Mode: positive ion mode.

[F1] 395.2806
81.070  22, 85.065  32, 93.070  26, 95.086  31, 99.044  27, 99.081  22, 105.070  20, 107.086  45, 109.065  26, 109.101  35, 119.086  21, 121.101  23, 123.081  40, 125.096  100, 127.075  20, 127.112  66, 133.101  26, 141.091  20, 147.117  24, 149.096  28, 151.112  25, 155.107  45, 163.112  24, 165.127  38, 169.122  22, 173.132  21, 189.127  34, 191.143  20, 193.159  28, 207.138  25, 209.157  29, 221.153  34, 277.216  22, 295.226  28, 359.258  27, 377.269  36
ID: The ion is C23H39O5+. Estimated probability 0.98. Retention 4.1 min.

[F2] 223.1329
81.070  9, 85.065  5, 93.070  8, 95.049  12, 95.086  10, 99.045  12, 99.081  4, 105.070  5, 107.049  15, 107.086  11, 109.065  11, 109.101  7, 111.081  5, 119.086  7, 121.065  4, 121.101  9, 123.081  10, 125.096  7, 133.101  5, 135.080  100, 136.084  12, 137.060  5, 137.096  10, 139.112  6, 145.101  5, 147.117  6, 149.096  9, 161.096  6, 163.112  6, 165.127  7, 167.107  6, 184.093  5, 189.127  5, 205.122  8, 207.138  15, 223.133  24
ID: The ion is C13H19O3+. Estimated probability 1.00. Retention 4.1 min.

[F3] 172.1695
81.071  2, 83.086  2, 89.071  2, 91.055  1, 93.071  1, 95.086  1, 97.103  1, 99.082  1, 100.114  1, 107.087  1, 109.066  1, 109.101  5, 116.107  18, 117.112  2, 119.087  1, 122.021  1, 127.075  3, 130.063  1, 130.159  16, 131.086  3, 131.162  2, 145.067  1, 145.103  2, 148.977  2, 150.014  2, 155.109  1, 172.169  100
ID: C10H22NO+; most likely C10H21NO as [M+H]+. No structure assigned. Estimated probability 0.98. Retention 4.2 min.

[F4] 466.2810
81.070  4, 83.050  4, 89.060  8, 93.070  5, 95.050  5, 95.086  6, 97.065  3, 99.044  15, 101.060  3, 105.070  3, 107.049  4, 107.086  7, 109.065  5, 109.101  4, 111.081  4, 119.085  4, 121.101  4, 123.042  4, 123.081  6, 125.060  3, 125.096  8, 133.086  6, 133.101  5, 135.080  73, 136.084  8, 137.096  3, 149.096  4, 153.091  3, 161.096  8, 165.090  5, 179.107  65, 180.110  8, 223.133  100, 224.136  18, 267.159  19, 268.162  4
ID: Assigned ions: 223.133 C13H19O3+, 179.107 C11H15O2+. C25H40NO7+; most likely C25H36O7 as [M+NH4]+. No structure assigned. Class: Benzene and substituted derivatives. Estimated probability 0.94. Retention 4.2 min.
Possible structures for C25H36O7 [M+NH4]+ (probability): 21% CC(C)(c1ccc(OCCOCCO)cc1)c1ccc(OCCOCCOCCO)cc1 (in silico); 79% something else

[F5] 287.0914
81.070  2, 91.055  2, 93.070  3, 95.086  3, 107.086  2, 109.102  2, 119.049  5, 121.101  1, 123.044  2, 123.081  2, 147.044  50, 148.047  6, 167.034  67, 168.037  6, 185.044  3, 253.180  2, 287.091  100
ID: [M+H]+ of C16H14O5. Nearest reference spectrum Sakuranetin, COc1cc(O)c2c(c1)OC(c1ccc(O)cc1)CC2=O; the fit is partial, so an isomer is as likely. Class: Flavonoids. Retention 4.5 min.

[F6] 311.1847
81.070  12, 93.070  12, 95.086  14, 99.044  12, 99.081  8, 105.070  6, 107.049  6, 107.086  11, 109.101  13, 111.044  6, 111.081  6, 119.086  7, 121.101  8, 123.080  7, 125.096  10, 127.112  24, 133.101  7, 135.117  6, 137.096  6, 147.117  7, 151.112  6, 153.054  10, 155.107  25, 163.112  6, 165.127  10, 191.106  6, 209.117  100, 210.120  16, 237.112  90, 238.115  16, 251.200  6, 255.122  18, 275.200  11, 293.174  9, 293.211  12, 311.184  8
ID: Assigned ions: 255.122 C13H19O5+, 237.112 C13H17O4+, 209.117 C12H17O3+, 155.107 C9H15O2+, 127.112 C8H15O+, 95.086 C7H11+. Tentative composition C17H27O5+. Estimated probability 0.89. Retention 4.6 min.

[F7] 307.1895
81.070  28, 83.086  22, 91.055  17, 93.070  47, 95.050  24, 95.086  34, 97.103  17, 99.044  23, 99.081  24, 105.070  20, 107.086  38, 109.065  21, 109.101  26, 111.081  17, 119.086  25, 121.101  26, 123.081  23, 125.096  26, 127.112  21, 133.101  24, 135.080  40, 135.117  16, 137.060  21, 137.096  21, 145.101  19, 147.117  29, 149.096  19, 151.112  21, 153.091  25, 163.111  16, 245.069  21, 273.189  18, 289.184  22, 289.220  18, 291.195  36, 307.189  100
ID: The ion is C18H27O4+. Estimated probability 0.93. Retention 4.6 min.

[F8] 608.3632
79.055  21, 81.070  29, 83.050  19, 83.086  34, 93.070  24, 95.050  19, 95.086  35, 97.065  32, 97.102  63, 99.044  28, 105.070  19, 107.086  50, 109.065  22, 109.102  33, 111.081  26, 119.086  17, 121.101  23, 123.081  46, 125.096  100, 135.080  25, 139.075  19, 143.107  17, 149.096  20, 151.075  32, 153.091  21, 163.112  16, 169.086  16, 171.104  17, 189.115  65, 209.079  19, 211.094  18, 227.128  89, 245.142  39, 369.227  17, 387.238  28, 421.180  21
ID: Assigned ions: 227.128 C12H19O4+, 109.102 C8H13+, 107.086 C8H11+, 97.102 C7H13+, 95.086 C7H11+, 83.086 C6H11+. The ion is C29H54NO12+. Estimated probability 0.96. Retention 4.7 min.

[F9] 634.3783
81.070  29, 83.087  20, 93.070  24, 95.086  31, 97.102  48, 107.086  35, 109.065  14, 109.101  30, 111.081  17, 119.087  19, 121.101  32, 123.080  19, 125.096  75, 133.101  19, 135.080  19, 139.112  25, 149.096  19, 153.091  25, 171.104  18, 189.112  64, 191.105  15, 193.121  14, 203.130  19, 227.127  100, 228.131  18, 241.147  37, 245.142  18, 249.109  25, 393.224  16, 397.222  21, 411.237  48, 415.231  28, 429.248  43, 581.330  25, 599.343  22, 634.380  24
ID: The ion is C31H56NO12+. Estimated probability 0.99. Retention 5.0 min.

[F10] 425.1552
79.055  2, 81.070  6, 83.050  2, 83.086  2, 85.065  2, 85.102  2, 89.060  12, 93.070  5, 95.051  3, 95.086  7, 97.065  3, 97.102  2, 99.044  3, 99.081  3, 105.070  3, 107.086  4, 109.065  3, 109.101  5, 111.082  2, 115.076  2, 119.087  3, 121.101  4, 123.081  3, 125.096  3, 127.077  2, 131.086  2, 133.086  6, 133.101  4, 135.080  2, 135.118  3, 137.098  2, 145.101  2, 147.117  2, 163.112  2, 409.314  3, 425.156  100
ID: Level 4: C19H30O8 | [M+K]+. Retention 5.0 min.

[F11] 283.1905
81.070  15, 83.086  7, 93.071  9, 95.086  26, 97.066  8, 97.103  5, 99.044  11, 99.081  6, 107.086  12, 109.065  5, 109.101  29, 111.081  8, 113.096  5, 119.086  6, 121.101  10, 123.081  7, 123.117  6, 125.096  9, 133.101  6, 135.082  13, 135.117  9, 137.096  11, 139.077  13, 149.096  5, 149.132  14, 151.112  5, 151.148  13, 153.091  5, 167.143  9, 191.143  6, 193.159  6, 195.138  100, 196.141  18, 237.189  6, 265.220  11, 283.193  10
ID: C16H27O4+; most likely C16H26O4 as [M+H]+. No structure assigned. Estimated probability 0.92. Retention 5.1 min.

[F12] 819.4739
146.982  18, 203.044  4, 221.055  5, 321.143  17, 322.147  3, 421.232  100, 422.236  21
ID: The ion is C36H78NaO14P2+. Class: Organic phosphoric acids and derivatives. Estimated probability 0.99. Retention 5.4 min.

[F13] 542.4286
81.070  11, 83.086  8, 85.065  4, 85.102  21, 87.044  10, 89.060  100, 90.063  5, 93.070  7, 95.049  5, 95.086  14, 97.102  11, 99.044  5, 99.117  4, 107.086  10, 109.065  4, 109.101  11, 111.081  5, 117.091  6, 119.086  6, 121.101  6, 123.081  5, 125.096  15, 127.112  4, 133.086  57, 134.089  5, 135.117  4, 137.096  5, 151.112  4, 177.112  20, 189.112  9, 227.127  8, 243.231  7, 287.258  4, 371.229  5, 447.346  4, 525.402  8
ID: Fragment formulas: 177.112 C8H17O4+, 89.060 C4H9O2+, 85.102 C6H13+. C27H60NO9+; most likely C27H56O9 as [M+NH4]+. No structure assigned. Class: Organooxygen compounds. Estimated probability 0.96. Retention 5.4 min.
Possible structures for C27H56O9 [M+NH4]+ (probability): 52% CCCCCCCCCCCOCCOCCOCCOCCOCCOCCOCCOCCO; 48% something else

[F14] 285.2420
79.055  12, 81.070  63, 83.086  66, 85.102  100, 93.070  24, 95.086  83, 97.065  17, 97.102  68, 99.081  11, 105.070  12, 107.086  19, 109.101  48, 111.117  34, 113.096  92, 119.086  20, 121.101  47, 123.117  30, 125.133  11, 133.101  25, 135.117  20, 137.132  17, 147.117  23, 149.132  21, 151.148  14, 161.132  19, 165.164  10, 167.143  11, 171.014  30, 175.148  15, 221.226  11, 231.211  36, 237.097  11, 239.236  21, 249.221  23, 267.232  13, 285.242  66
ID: Fragment formulas: 113.096 C7H13O+, 85.102 C6H13+. Level 3: related to FA 18:2;O, with -C (-12.0000 Da). That gives C17H32O3 ([M+H]+). The formula is firmer than the structure. Retention 5.4 min.

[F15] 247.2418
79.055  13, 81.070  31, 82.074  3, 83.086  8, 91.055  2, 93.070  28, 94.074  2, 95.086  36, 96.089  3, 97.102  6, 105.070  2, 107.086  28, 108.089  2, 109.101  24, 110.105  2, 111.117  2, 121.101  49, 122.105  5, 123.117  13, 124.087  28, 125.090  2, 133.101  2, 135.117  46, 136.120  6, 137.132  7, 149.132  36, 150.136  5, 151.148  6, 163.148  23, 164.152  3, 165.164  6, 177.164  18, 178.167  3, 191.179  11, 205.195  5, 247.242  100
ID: The ion is C18H31+. Estimated probability 1.00. Retention 5.4 min.

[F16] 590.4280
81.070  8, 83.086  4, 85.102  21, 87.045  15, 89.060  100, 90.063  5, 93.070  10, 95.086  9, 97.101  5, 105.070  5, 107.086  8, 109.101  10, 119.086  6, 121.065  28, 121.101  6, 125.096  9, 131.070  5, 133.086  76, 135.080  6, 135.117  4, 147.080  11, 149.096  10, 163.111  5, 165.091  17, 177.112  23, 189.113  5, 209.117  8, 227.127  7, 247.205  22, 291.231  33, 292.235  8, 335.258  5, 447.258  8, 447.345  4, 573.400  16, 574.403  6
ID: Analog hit: Nonoxynol-9 | CCCCCCCCCc1ccc(OCCOCCOCCOCCOCCOCCOCCOCCOCCO)cc1 | [M+NH4]+ | delta -44.0262 | -C2H4O. Likely C31H56O9, observed as [M+NH4]+. The scaffold is a hypothesis. Retention 5.4 min.

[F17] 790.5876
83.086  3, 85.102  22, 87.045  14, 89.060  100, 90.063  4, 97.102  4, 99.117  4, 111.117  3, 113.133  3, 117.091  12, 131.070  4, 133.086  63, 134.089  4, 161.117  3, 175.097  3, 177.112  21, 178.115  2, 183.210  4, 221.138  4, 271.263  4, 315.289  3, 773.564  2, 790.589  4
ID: C39H84NO14+; most likely C39H80O14 as [M+NH4]+. No structure assigned. Class: Organooxygen compounds. Estimated probability 0.90. Retention 5.5 min.
Possible structures for C39H80O14 [M+NH4]+ (probability): 37% CCCCCCCCCCCCCOCCOCCOCCOCCOCCOCCOCCOCCOCCOCCOCCOCCOCCO; 6% CC(C)CCCCCCCCCCOCCOCCOCCOCCOCCOCCOCCOCCOCCOCCOCCOCCOCCO; 57% something else

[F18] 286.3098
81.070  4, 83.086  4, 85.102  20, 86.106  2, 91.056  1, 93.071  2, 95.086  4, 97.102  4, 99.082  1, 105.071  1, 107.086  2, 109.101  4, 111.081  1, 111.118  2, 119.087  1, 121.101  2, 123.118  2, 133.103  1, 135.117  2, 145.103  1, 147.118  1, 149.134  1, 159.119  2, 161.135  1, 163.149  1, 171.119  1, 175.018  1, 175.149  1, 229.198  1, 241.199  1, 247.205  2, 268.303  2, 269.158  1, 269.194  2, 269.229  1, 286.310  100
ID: Assigned ions: 97.102 C7H13+, 95.086 C7H11+, 85.102 C6H13+, 83.086 C6H11+. The ion is C18H40NO+. Estimated probability 0.99. Retention 5.6 min.

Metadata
Listed for the study as a whole: Homo sapiens, environmental samples
Instrument: Orbitrap (Q-Exactive)
Study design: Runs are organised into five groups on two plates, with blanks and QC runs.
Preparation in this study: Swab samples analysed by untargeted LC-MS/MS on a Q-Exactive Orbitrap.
Material: swab
